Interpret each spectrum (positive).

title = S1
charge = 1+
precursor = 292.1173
287.1512,"22"
248.1179,"13"
246.1105,"18"
230.1063,"18"
229.1059,"9"
228.1004,"31" [C14H14NO2+]
225.1700,"9"
212.0966,"7"
202.1240,"8"
200.1062,"30" [C13H14NO+]
187.0909,"10"
186.0905,"66" [C12H12NO+]
185.0848,"6"
184.0735,"11" [C9H12O4+•]
182.0977,"9"
170.0948,"7"
168.0806,"8" [C12H10N+]
140.0811,"6"
130.0641,"7" [C9H8N+]
129.0575,"6"
121.0819,"8"
120.0797,"40" [C8H10N+]
118.0633,"10"
117.0525,"9"
116.0488,"100" [C8H6N+]
111.0430,"14" [C6H7O2+]
103.0541,"8" [C8H7+]
91.0535,"25" [C7H7+]
-> Ion C15H18NO5+, likely [M+H]+ of C15H17NO5; structure open. Confidence 0.90. Retention time: 4.1 min.

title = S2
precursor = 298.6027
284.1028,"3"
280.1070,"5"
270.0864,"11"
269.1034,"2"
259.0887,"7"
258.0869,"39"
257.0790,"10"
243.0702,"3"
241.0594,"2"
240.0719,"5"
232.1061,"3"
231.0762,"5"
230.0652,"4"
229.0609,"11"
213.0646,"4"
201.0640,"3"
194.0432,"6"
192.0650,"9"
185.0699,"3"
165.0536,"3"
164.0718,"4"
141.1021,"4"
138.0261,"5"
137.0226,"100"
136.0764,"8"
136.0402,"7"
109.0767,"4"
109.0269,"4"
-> No confident match or formula. Retention time: 4.1 min.

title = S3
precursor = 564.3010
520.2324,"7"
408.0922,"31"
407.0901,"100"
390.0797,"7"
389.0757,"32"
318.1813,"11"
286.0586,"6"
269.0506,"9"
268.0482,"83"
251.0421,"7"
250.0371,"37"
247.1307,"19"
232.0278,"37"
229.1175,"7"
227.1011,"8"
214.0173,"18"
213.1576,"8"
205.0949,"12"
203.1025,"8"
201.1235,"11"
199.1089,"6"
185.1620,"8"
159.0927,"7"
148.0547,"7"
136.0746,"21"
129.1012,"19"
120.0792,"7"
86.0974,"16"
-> No confident match or formula. Retention time: 3.8 min.

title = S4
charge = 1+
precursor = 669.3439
566.2897,"10"
565.7990,"9"
442.2014,"6"
441.1977,"31" [C19H29N4O8+]
414.2163,"4" [C14H32N5O9+]
413.1991,"14"
340.1859,"7" [C16H26N3O5+]
329.1147,"18"
328.1134,"100"
310.1052,"13"
256.1288,"4" [C11H18N3O4+]
243.1326,"7" [C11H19N2O4+]
230.1602,"5" [C9H20N5O2+]
229.1528,"39"
229.1253,"4"
227.1024,"11"
214.0884,"5"
213.0858,"26" [C9H13N2O4+]
201.1217,"9"
199.1054,"7"
197.1299,"6"
186.1203,"4"
185.1653,"8" [C10H21N2O+]
185.0896,"7"
183.1479,"4"
129.1021,"8" [C6H13N2O+]
86.0971,"6" [C5H12N+]
70.0661,"4"
-> Ion C30H49N6O11+, likely [M+H]+ of C30H48N6O11; structure open. Confidence 0.90. Retention time: 4.1 min.

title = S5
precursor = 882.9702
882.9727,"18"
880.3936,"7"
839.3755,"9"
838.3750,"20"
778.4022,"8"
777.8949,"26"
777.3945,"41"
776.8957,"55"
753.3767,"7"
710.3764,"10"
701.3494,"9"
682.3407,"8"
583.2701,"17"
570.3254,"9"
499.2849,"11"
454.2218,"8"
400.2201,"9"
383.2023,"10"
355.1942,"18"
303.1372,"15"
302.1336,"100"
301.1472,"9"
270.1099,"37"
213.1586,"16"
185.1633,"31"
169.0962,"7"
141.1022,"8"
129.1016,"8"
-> Unassigned. Retention time: 4.2 min.

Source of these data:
Source given for the study: food metagenome
Instrument: maXis
Sample: extract: ethanol-water (19:1); material: ground meat; method: C18 RP-UHPLC, positive ESI, maXis Impact; strain: Empire brand, raised without antibiotics
Title: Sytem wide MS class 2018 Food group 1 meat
